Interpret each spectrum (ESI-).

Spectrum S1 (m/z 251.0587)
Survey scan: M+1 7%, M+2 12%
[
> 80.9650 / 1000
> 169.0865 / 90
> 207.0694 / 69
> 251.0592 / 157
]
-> C9H15O6S-; most likely C9H16O6S as [M-H]-. No structure assigned. (p = 1.00). Observed at 3.8 min. Collision energy 30.

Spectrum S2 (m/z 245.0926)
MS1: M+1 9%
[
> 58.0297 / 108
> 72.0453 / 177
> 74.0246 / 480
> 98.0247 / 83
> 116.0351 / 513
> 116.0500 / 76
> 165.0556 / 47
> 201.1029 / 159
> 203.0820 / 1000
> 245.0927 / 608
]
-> Main product ions: 203.0820 C11H11N2O2-, 116.0351 C4H6NO3-. [M-H]-, C13H14N2O3, CC(O)=NC(Cc1c[nH]c2ccccc12)C(=O)O, N-Acetyltryptophan [level 2]. Observed at 3.8 min. Collision energy 30.

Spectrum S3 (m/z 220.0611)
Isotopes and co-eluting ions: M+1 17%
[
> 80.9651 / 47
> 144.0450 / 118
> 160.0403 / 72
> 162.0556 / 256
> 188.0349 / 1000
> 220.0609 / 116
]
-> C11H10NO4-; most likely C11H11NO4 as [M-H]-. No structure assigned. (p = 0.95). Observed at 3.8 min. Collision energy 30.

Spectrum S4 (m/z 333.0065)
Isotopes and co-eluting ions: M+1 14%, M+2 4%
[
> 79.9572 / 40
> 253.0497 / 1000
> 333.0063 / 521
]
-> C15H9O7S-; most likely C15H10O7S as [M-H]-. No structure assigned. (p = 0.99). Observed at 3.8 min. Collision energy 30.
Structure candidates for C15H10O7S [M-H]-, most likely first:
Daidzein 4'-sulfate, O=c1c(-c2ccc(OS(=O)(=O)O)cc2)coc2cc(O)ccc12: 0.10
[3-(4-hydroxyphenyl)-4-oxochromen-7-yl] hydrogen sulfate, O=c1c(-c2ccc(O)cc2)coc2cc(OS(=O)(=O)O)ccc12: 0.03
not listed: 0.87

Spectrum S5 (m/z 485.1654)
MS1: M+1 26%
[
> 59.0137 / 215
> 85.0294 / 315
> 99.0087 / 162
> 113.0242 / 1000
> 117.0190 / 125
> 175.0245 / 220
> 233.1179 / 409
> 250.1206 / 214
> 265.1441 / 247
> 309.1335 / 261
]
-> Assigned ions: 309.1335 C16H21O6-, 265.1441 C15H21O4-, 233.1179 C14H17O3-, 175.0245 C6H7O6-, 113.0242 C5H5O3-, 85.0294 C4H5O2-. C22H29O12-; most likely C22H30O12 as [M-H]-. No structure assigned. (p = 0.99). Observed at 3.8 min. Collision energy 30.

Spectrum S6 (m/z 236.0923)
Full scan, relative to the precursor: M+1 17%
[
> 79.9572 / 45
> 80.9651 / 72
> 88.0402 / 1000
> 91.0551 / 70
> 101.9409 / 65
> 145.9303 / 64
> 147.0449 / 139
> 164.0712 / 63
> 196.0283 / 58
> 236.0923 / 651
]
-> [M-H]- of N-lactoyl-phenylalanine (C12H15NO4); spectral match. c1(CC(NC(=O)C(C)O)C(=O)O)ccccc1. Observed at 3.8 min. Collision energy 30.

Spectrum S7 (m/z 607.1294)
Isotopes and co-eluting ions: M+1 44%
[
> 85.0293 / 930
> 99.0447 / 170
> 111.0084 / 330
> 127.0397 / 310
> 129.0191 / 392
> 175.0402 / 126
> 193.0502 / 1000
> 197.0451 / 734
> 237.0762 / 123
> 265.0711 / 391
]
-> C27H27O16-; most likely C27H28O16 as [M-H]-. No structure assigned. (p = 0.99). Observed at 3.9 min. Collision energy 30.

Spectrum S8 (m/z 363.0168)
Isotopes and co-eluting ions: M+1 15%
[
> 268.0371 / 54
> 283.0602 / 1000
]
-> C16H11O8S-; most likely C16H12O8S as [M-H]-. No structure assigned. (p = 0.96). Observed at 3.9 min. Collision energy 30.

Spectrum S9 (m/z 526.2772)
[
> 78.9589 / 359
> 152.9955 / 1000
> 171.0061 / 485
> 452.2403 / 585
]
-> Composition C23H45NO10P-; not identified further. Class: Glycerophospholipids. (p = 0.94). Observed at 3.9 min. Collision energy 30.

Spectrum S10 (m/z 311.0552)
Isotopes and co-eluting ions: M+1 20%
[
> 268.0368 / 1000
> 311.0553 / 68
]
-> C17H11O6-; most likely C17H12O6 as [M-H]-. No structure assigned. (p = 1.00). Observed at 3.9 min. Collision energy 30.

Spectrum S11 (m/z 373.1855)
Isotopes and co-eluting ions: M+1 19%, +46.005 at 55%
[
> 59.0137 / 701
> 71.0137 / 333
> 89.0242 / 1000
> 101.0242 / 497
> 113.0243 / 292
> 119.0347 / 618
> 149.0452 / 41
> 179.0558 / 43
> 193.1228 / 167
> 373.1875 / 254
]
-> Diagnostic: 59.0137 acetate or sugar cross-ring ion. [M-H]-, C18H30O8, CCC=CCC1C(CC(=O)O)CCC1OC1OC(CO)C(O)C(O)C1O, 2-[2-[(Z)-pent-2-enyl]-3-[3,4,5-trihydroxy-6-(hydroxymethyl)oxan-2-yl]oxycyclopentyl]acetic acid [level 2] Stereochemistry is not determined. Class: Fatty Acyls. Observed at 3.9 min. Collision energy 30.

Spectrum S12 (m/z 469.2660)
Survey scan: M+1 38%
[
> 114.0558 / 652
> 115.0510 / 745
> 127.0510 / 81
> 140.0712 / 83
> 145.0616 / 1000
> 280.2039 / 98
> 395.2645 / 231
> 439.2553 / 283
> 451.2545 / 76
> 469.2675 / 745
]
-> C22H37N4O7-; most likely C22H38N4O7 as [M-H]-. No structure assigned. (p = 0.99). Observed at 3.9 min. Collision energy 30.

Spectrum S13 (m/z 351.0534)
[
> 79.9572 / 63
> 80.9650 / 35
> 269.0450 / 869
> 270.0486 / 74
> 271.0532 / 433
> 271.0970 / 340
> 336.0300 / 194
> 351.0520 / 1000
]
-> C16H15O7S-; most likely C16H16O7S as [M-H]-. No structure assigned. (p = 0.91). Observed at 4.0 min. Collision energy 30.

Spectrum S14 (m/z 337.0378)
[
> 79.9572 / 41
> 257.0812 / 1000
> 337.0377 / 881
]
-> C15H13O7S-; most likely C15H14O7S as [M-H]-. No structure assigned. (p = 0.98). Observed at 4.0 min. Collision energy 30.

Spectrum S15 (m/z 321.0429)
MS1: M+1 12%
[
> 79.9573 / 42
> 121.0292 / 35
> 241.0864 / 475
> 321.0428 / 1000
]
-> Composition C15H13O6S-; not identified further. (p = 1.00). Observed at 4.1 min. Collision energy 30.

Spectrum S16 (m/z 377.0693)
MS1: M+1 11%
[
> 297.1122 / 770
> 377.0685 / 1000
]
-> C18H17O7S-; most likely C18H18O7S as [M-H]-. No structure assigned. (p = 0.96). Observed at 4.1 min. Collision energy 30.

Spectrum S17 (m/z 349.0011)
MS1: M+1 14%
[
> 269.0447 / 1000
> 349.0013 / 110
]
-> C15H9O8S-; most likely C15H10O8S as [M-H]-. No structure assigned. (p = 0.96). Observed at 4.1 min. Collision energy 30.

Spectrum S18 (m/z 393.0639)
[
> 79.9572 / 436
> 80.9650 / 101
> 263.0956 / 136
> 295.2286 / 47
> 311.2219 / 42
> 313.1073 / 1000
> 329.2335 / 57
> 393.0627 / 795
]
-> C18H17O8S-; most likely C18H18O8S as [M-H]-. No structure assigned. (p = 0.95). Observed at 4.1 min. Collision energy 30.

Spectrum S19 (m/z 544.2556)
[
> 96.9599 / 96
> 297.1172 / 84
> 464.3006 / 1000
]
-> Composition C26H42NO9S-; not identified further. Class: Steroids and steroid derivatives. (p = 0.99). Observed at 4.2 min. Collision energy 30.

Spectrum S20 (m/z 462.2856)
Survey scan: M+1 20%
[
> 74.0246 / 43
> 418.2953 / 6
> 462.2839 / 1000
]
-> C26H40NO6-; most likely C26H41NO6 as [M-H]-. No structure assigned. (p = 0.98). Observed at 4.3 min. Collision energy 30.

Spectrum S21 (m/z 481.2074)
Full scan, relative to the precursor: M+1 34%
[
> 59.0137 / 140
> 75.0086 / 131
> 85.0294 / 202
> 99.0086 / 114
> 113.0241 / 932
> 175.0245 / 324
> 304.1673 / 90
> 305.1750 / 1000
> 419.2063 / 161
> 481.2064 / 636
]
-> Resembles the [M-H]- spectrum of estriol 3-glucuronide (CC12CCC3c4ccc(OC5OC(C(=O)O)C(O)C(O)C5O)cc4CCC3C1CC(O)C2O, m/z 463.1974); the precursor differs by +H2O. Ion formula C24H33O10-. Probably water added: a hydrated form, or a less dehydrated ion of the same compound; the site is not known. Observed at 4.3 min. Collision energy 30.

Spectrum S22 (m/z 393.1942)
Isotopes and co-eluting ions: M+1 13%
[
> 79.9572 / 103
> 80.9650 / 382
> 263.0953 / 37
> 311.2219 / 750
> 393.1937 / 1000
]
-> Fragments: 311.2219 C18H31O4-, 263.0953 C11H19O5S-, 80.9650 HO3S-. Composition C18H33O7S-; not identified further. (p = 0.96). Observed at 4.3 min. Collision energy 30.

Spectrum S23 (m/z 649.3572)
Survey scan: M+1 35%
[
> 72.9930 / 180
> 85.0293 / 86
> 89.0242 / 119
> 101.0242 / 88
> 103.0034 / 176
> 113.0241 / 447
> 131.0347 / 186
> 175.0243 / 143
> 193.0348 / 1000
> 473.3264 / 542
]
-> Peaks explained: 473.3264 C29H45O5-, 193.0348 C6H9O7-, 131.0347 C5H7O4-, 113.0241 C5H5O3-, 103.0034 C3H3O4-, 72.9930 C2HO3-. C35H53O11-; most likely C35H54O11 as [M-H]-. No structure assigned. (p = 0.95). Observed at 4.4 min. Collision energy 30.

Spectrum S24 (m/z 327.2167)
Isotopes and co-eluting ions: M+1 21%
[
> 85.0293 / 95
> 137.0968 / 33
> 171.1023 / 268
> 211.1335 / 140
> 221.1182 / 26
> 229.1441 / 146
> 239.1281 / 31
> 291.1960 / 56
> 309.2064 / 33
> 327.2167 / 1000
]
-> [M-H]- of FA 18:2;O3, C18H32O5; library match, given at the level the spectrum supports. The places of the oxygens and of any double bond are not determined. (fatty acid). Observed at 4.4 min. Collision energy 30.

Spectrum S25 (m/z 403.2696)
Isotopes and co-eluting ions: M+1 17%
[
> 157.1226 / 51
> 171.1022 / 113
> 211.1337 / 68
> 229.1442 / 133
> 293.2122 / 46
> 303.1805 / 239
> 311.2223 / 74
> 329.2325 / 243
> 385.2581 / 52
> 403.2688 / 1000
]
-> Fragments: 329.2325 C18H33O5-, 303.1805 C15H27O6-. Composition C21H39O7-; not identified further. Class: Fatty Acyls. (p = 1.00). Observed at 4.4 min. Collision energy 30.

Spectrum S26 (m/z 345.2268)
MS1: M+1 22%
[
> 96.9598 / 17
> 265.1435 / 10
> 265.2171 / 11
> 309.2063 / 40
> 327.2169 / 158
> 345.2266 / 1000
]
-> C18H33O6-; most likely C18H34O6 as [M-H]-. No structure assigned. Class: Fatty Acyls. (p = 0.99). Observed at 4.4 min. Collision energy 30.
Structure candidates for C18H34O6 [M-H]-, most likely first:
Phloionic acid, O=C(O)CCCCCCCC(O)C(O)CCCCCCCC(=O)O: 0.23
O=C(O)CCCCCCCCC(O)C(O)CCCCCCC(=O)O (in silico): 0.05
13-(2,3-dihydroxycyclopentyl)-6,7-dihydroxytridecanoic acid, O=C(O)CCCCC(O)C(O)CCCCCCC1CCC(O)C1O: 0.04
O=C(O)CCCCCCCCCC(O)C(O)CCCCCC(=O)O (in silico): 0.03
not listed: 0.65

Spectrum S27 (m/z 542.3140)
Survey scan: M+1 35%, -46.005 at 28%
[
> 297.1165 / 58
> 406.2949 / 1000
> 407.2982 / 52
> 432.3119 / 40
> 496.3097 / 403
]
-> Assigned ions: 496.3097 C27H46NO5S-, 432.3119 C26H42NO4-, 406.2949 C24H40NO4-, 297.1165 C15H21O4S-. Composition C28H48NO7S-; not identified further. Class: Steroids and steroid derivatives. (p = 0.95). Observed at 4.4 min. Collision energy 30.

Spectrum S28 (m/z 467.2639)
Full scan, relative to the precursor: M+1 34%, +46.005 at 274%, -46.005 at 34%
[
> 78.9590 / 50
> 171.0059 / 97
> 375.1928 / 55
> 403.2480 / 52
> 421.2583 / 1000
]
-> Composition C25H39O8-; not identified further. Class: Steroids and steroid derivatives. (p = 1.00). Observed at 4.4 min. Collision energy 30.

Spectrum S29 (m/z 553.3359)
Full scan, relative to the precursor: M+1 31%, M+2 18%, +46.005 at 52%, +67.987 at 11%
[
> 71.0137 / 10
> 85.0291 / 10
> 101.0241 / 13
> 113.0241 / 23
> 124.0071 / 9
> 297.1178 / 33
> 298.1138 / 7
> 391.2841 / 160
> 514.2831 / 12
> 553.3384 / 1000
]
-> Fragments: 391.2841 C24H39O4-, 297.1178 C11H21O9-, 113.0241 C5H5O3-, 101.0241 C4H5O3-, 85.0291 C4H5O2-, 71.0137 C3H3O2-. C30H49O9-; most likely C30H50O9 as [M-H]-. No structure assigned. (p = 0.97). Observed at 4.4 min. Collision energy 30.
Structure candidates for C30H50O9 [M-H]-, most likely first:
CC(CCC(=O)O)C1CCC2C3CC(OC4OC(CO)C(O)C(O)C4O)C4CC(O)CCC4(C)C3CCC12C: 0.19
CC(CCC(=O)O)C1CCC2C3CCC4CC(OC5OC(CO)C(O)C(O)C5O)CCC4(C)C3CC(O)C12C: 0.12
chenodeoxycholic acid-3-O-glucoside, CC(CCC(=O)O)C1CCC2C3C(O)CC4CC(OC5OC(CO)C(O)C(O)C5O)CCC4(C)C3CCC12C: 0.04
not listed: 0.65

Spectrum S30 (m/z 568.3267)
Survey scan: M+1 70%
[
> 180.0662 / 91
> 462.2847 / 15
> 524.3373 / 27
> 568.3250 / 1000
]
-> C33H46NO7-; most likely C33H47NO7 as [M-H]-. No structure assigned. Class: Steroids and steroid derivatives. (p = 0.99). Observed at 4.5 min. Collision energy 30.
Structure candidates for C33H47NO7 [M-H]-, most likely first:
CC(CCC(=O)NC(Cc1ccc(O)cc1)C(=O)O)C1CCC2C3C(O)CC4CC(O)CCC4(C)C3CC(=O)C12C (in silico): 0.10
CC(CCC(=O)NC(Cc1ccc(O)cc1)C(=O)O)C1CCC2C3C(=O)C(O)C4CC(O)CCC4(C)C3CCC12C (in silico): 0.05
not listed: 0.85

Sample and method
Source: Mus musculus
Instrument: Thermo Orbitrap Exploris 120
Extract: 80% methanol-water
Treatment: sodium fluoride (gavage)
Time: 8 weeks
Dose: 24 mg/kg
Material: ileal contents
Strain: C57BL/6J
Study: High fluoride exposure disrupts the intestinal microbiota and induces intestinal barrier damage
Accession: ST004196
